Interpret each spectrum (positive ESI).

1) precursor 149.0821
Vs (50-100%): 149.082 [C7H9N4+ precursor]
M (4-15%): 65.039 [C5H5+] 67.030 [C3H3N2+] 80.050 [C5H6N+] 81.045 [C4H5N2+] 107.061 [C6H7N2+] 108.056 [C5H6N3+] 121.029 122.071 [C6H8N3+] 132.056 [C7H6N3+]
ID: Composition C7H9N4+; not identified further. Confidence 1.00. Elutes at 1369 s.

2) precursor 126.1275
Vs (50-100%): 55.055 [C4H7+] 83.086 [C6H11+] 126.128 [C8H16N+ precursor]
S (15-50%): 84.056 84.960 85.051
M (4-15%): 56.050 [C3H6N+] 56.965 98.072 108.045
ID: Composition C8H16N+; not identified further. Confidence 0.99. Elutes at 1344 s.

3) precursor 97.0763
Vs (50-100%): 56.050 [C3H6N+] 97.076 [C5H9N2+ precursor]
S (15-50%): 80.050 [C5H6N+]
M (4-15%): 57.058 68.050 [C4H6N+] 69.045 [C3H5N2+] 70.066 [C4H8N+] 82.053
W (0-4%): 54.035 70.041
ID: Composition C5H9N2+; not identified further. Confidence 1.00. Elutes at 1333 s.

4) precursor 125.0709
Vs (50-100%): 125.071 [C6H9N2O+ precursor]
S (15-50%): 56.050 [C3H6N+] 83.061 [C4H7N2+] 84.045 [C4H6NO+] 84.056 97.076 [C5H9N2+]
M (4-15%): 70.066 [C4H8N+] 80.050 [C5H6N+] 82.005 107.061 [C6H7N2+]
ID: Composition C6H9N2O+; not identified further. Confidence 0.94. Elutes at 1346 s.

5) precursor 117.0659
Vs (50-100%): 75.056 [C2H7N2O+]
S (15-50%): 72.045 [C3H6NO+]
M (4-15%): 57.045 [C2H5N2+] 58.029 [C2H4NO+] 60.045 [C2H6NO+] 73.027 74.061 [C3H8NO+] 81.045 [C4H5N2+] 82.053 94.037
ID: C4H9N2O2+; most likely C4H8N2O2 as [M+H]+. No structure assigned. Confidence 0.96. Elutes at 1357 s.
Candidates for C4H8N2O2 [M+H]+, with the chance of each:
CC(=O)NNC(C)=O (22%)
N-Acetylglycinamide, CC(=O)NCC(N)=O (11%)
N-(formamidomethyl)acetamide, CC(=O)NCNC=O (5%)
none of these (62%)

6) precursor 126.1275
Vs (50-100%): 55.055 [C4H7+] 83.086 [C6H11+] 126.128 [C8H16N+ precursor]
S (15-50%): 84.960
M (4-15%): 56.050 [C3H6N+] 84.056 84.081 [C5H10N+] 85.051 98.072 113.964
ID: Composition C8H16N+; not identified further. Confidence 0.99. Elutes at 1322 s.

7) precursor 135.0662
Vs (50-100%): 93.045 [C5H5N2+] 135.066 [C6H7N4+ precursor]
S (15-50%): 67.030 [C3H3N2+] 95.061 [C5H7N2+]
M (4-15%): 67.042 81.045 [C4H5N2+] 94.053 [C5H6N2+•] 108.056 [C5H6N3+] 108.068 120.056
ID: Composition C6H7N4+; not identified further. Confidence 1.00. Elutes at 1311 s.

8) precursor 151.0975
Vs (50-100%): 110.072 [C5H8N3+] 111.079 151.098 [C7H11N4+ precursor]
S (15-50%): 68.050 [C4H6N+] 69.045 [C3H5N2+] 83.061 [C4H7N2+] 124.087 [C6H10N3+]
M (4-15%): 109.076 [C6H9N2+] 122.071 [C6H8N3+] 134.071 [C7H8N3+]
ID: Composition C7H11N4+; not identified further. Confidence 0.99. Elutes at 1310 s.

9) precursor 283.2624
Vs (50-100%): 55.055 [C4H7+] 67.055 [C5H7+] 69.070 [C5H9+] 81.070 [C6H9+] 95.086 [C7H11+] 283.263 [C18H35O2+ precursor]
S (15-50%): 57.071 [C4H9+] 83.086 [C6H11+] 84.960 109.101 [C8H13+]
ID: C18H35O2+; most likely C18H34O2 as [M+H]+. No structure assigned. Confidence 0.79. Elutes at 1366 s.

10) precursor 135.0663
Vs (50-100%): 135.067 [C6H7N4+ precursor]
S (15-50%): 93.045 [C5H5N2+]
M (4-15%): 66.034 [C4H4N+] 67.030 [C3H3N2+] 68.025 108.056 [C5H6N3+]
W (0-4%): 68.050 [C4H6N+] 91.030 [C5H3N2+] 94.040 [C4H4N3+] 118.040 [C6H4N3+]
ID: C6H7N4+; most likely C6H6N4 as [M+H]+. No structure assigned. Confidence 0.99. Elutes at 1323 s.
Candidates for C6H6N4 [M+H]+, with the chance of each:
(4-methylpyrimidin-2-yl)cyanamide, Cc1ccnc(NC#N)n1 (13%)
2,5-dimethylimidazo[4,5-d]imidazole, CC1=NC2=NC(C)=NC2=N1 (4%)
none of these (83%)

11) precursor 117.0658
Vs (50-100%): 75.056 [C2H7N2O+]
S (15-50%): 72.045 [C3H6NO+]
M (4-15%): 58.029 [C2H4NO+] 60.045 [C2H6NO+] 71.069 76.040 [C2H6NO2+] 81.045 [C4H5N2+] 82.053 100.076
W (0-4%): 94.063
ID: C4H9N2O2+; most likely C4H8N2O2 as [M+H]+. No structure assigned. Confidence 0.95. Elutes at 1342 s.
Candidates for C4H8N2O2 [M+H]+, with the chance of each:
CC(=O)NNC(C)=O (22%)
N-Acetylglycinamide, CC(=O)NCC(N)=O (11%)
N-(formamidomethyl)acetamide, CC(=O)NCNC=O (5%)
none of these (62%)

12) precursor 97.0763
Vs (50-100%): 56.050 [C3H6N+] 97.076 [C5H9N2+ precursor]
S (15-50%): 69.045 [C3H5N2+] 80.050 [C5H6N+]
M (4-15%): 68.050 [C4H6N+] 70.041 70.066 [C4H8N+] 82.053
W (0-4%): 53.039 [C4H5+] 54.034
ID: Composition C5H9N2+; not identified further. Confidence 1.00. Elutes at 1380 s.

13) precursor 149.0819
Vs (50-100%): 67.030 [C3H3N2+] 149.082 [C7H9N4+ precursor]
S (15-50%): 81.045 [C4H5N2+] 108.056 [C5H6N3+] 108.068 [C6H8N2+•] 122.071 [C6H8N3+]
M (4-15%): 54.034 [C3H4N+] 68.050 [C4H6N+] 107.061 [C6H7N2+] 132.056 [C7H6N3+]
ID: Composition C7H9N4+; not identified further. Confidence 1.00. Elutes at 1309 s.

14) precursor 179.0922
Vs (50-100%): 137.082 [C6H9N4+]
S (15-50%): 68.050 [C4H6N+] 69.045 [C3H5N2+] 95.061 [C5H7N2+] 179.093 [C8H11N4O+ precursor]
M (4-15%): 81.045 [C4H5N2+] 96.056 [C4H6N3+] 110.071 [C5H8N3+] 120.056 [C6H6N3+] 122.071 [C6H8N3+]
ID: Composition C8H11N4O+; not identified further. Confidence 0.98. Elutes at 1309 s.

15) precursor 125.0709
Vs (50-100%): 125.071 [C6H9N2O+ precursor]
S (15-50%): 56.050 [C3H6N+] 83.061 [C4H7N2+] 84.045 [C4H6NO+] 84.056 97.076 [C5H9N2+]
M (4-15%): 56.965 80.050 [C5H6N+] 82.006 107.061 [C6H7N2+]
ID: Composition C6H9N2O+; not identified further. Confidence 0.94. Elutes at 1358 s.

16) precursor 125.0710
Vs (50-100%): 125.071 [C6H9N2O+ precursor]
S (15-50%): 83.061 [C4H7N2+] 84.056 97.076 [C5H9N2+] 107.061 [C6H7N2+]
M (4-15%): 56.050 [C3H6N+] 56.965 80.050 [C5H6N+] 82.006 84.045 [C4H6NO+]
ID: Composition C6H9N2O+; not identified further. Confidence 0.94. Elutes at 1368 s.

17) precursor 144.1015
Vs (50-100%): 98.097 [C6H12N+]
S (15-50%): 55.055 [C4H7+] 72.081 [C4H10N+]
M (4-15%): 60.056 70.066 [C4H8N+] 81.070 [C6H9+] 84.960 102.066 116.107 [C6H14NO+] 144.102 [C7H14NO2+ precursor]
ID: Composition C7H14NO2+; not identified further. Confidence 1.00. Elutes at 1330 s.

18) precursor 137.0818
Vs (50-100%): 137.082 [C6H9N4+ precursor]
S (15-50%): 67.030 [C3H3N2+] 69.045 [C3H5N2+] 95.061 [C5H7N2+] 110.072 [C5H8N3+]
M (4-15%): 54.034 [C3H4N+] 67.055 68.050 [C4H6N+] 70.066 [C4H8N+] 81.070
ID: Composition C6H9N4+; not identified further. Confidence 1.00. Elutes at 1366 s.

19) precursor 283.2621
Vs (50-100%): 55.055 [C4H7+] 67.055 [C5H7+] 69.070 [C5H9+] 81.070 [C6H9+] 95.086 [C7H11+] 283.263 [C18H35O2+ precursor]
S (15-50%): 57.071 [C4H9+] 79.055 [C6H7+] 83.086 [C6H11+] 109.101 [C8H13+]
ID: C18H35O2+; most likely C18H34O2 as [M+H]+. No structure assigned. Confidence 0.79. Elutes at 1377 s.

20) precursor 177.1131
Vs (50-100%): 54.034 [C3H4N+] 95.061 [C5H7N2+] 177.113 [C9H13N4+ precursor]
S (15-50%): 68.050 [C4H6N+] 136.087 [C7H10N3+]
M (4-15%): 96.069 109.076 [C6H9N2+] 122.071 [C6H8N3+] 135.066 [C6H7N4+] 150.102 [C8H12N3+]
ID: Composition C9H13N4+; not identified further. Confidence 1.00. Elutes at 1310 s.

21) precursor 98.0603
Vs (50-100%): 56.050 [C3H6N+] 57.045 98.060 [C5H8NO+ precursor]
S (15-50%): 56.965
M (4-15%): 55.019 [C3H3O+] 70.066 [C4H8N+]
W (0-4%): 53.039 55.055 71.061 80.050
ID: Composition C5H8NO+; not identified further. This ion alone may not settle the call. Confidence 0.90. Elutes at 1355 s.

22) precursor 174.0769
Vs (50-100%): 92.037 [C5H4N2+•] 132.056 [C7H6N3+] 133.051 [C6H5N4+] 133.063 [C7H7N3+•] 174.077 [C8H8N5+ precursor]
S (15-50%): 65.027 [C4H3N+•] 106.040 [C5H4N3+] 120.056 [C6H6N3+] 134.071 [C7H8N3+] 147.066 [C7H7N4+]
ID: Composition C8H8N5+; not identified further. Confidence 0.97. Elutes at 1309 s.

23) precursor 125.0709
Vs (50-100%): 125.071 [C6H9N2O+ precursor]
S (15-50%): 56.050 [C3H6N+] 83.061 [C4H7N2+] 84.045 [C4H6NO+] 84.056 97.076 [C5H9N2+]
M (4-15%): 66.034 [C4H4N+] 82.066 [C5H8N+] 83.976 107.061 [C6H7N2+]
ID: Composition C6H9N2O+; not identified further. Confidence 0.94. Elutes at 1335 s.

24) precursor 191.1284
Vs (50-100%): 149.082 [C7H9N4+]
S (15-50%): 108.056 [C5H6N3+] 109.076 [C6H9N2+] 150.102 [C8H12N3+] 191.129 [C10H15N4+ precursor]
M (4-15%): 67.030 [C3H3N2+] 68.050 [C4H6N+] 81.045 [C4H5N2+] 95.061 [C5H7N2+] 107.061 [C6H7N2+]
ID: Composition C10H15N4+; not identified further. Confidence 0.99. Elutes at 1310 s.

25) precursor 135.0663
Vs (50-100%): 135.066 [C6H7N4+ precursor]
S (15-50%): 93.045 [C5H5N2+]
M (4-15%): 66.034 [C4H4N+] 67.030 [C3H3N2+] 68.025 108.056 [C5H6N3+]
W (0-4%): 68.050 [C4H6N+] 91.030 [C5H3N2+] 94.040 [C4H4N3+] 118.040 [C6H4N3+]
ID: C6H7N4+; most likely C6H6N4 as [M+H]+. No structure assigned. Confidence 0.99. Elutes at 1337 s.
Candidates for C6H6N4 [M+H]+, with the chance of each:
(4-methylpyrimidin-2-yl)cyanamide, Cc1ccnc(NC#N)n1 (13%)
2,5-dimethylimidazo[4,5-d]imidazole, CC1=NC2=NC(C)=NC2=N1 (4%)
none of these (83%)

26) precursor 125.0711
Vs (50-100%): 125.071 [C6H9N2O+ precursor]
S (15-50%): 56.050 [C3H6N+] 83.061 [C4H7N2+] 84.045 [C4H6NO+] 84.056 97.076 [C5H9N2+]
M (4-15%): 70.066 [C4H8N+] 80.050 [C5H6N+] 83.976 107.061 [C6H7N2+]
ID: Composition C6H9N2O+; not identified further. Confidence 0.94. Elutes at 1323 s.

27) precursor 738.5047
Vs (50-100%): 67.055 [C5H7+] 79.055 [C6H7+] 81.070 [C6H9+] 95.086 [C7H11+] 597.487
S (15-50%): 55.055 [C4H7+] 91.055 [C7H7+] 93.070 [C7H9+] 107.086 [C8H11+] 121.101 [C9H13+]
ID: PE 36:5, C41H72NO8P, [M+H]+; phosphatidylethanolamine by its class-specific fragments. Elutes at 1317 s.

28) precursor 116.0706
Vs (50-100%): 70.066 [C4H8N+] 74.061 [C3H8NO+] 93.037
S (15-50%): 56.965 71.050 [C4H7O+] 74.024 [C2H4NO2+] 74.938 75.027 88.076 [C4H10NO+] 116.071 [C5H10NO2+ precursor]
ID: C5H10NO2+; most likely C5H9NO2 as [M+H]+. No structure assigned. Confidence 0.94. Elutes at 1370 s.
Candidates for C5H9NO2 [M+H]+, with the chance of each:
Allylglycine, C=CCC(N)C(=O)O (8%)
Proline, O=C(O)C1CCCN1 (8%)
3-amino-5-methyloxolan-2-one, CC1CC(N)C(=O)O1 (4%)
none of these (80%)

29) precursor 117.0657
Vs (50-100%): 72.045 [C3H6NO+] 75.056 [C2H7N2O+]
S (15-50%): 60.045 [C2H6NO+] 71.069
M (4-15%): 57.045 [C2H5N2+] 58.029 [C2H4NO+] 76.040 [C2H6NO2+] 81.045 [C4H5N2+] 82.053 85.040 [C3H5N2O+]
ID: C4H9N2O2+; most likely C4H8N2O2 as [M+H]+. No structure assigned. Confidence 0.94. Elutes at 1321 s.
Candidates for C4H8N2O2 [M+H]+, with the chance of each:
CC(=O)NNC(C)=O (22%)
N-Acetylglycinamide, CC(=O)NCC(N)=O (11%)
N-(formamidomethyl)acetamide, CC(=O)NCNC=O (5%)
none of these (62%)

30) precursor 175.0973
Vs (50-100%): 134.071 [C7H8N3+] 175.098 [C9H11N4+ precursor]
S (15-50%): 66.034 [C4H4N+] 83.061 [C4H7N2+] 93.045 [C5H5N2+] 107.061 [C6H7N2+] 135.079 [C7H9N3+•] 148.087 [C8H10N3+]
M (4-15%): 80.050 [C5H6N+] 95.061 [C5H7N2+]
ID: Composition C9H11N4+; not identified further. Confidence 0.99. Elutes at 1310 s.

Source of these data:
Organism: Arabidopsis thaliana
MS platform: Q Exactive
Method: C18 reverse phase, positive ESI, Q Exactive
Material: leaves
Time: 0 h after wounding
Treatment: wounding
Extract: methanol-water (1:1)
Setting: ambient light
Genotype: wild type (Col)
Project: Athaliana WT mutant 0-6h positive mode
Repository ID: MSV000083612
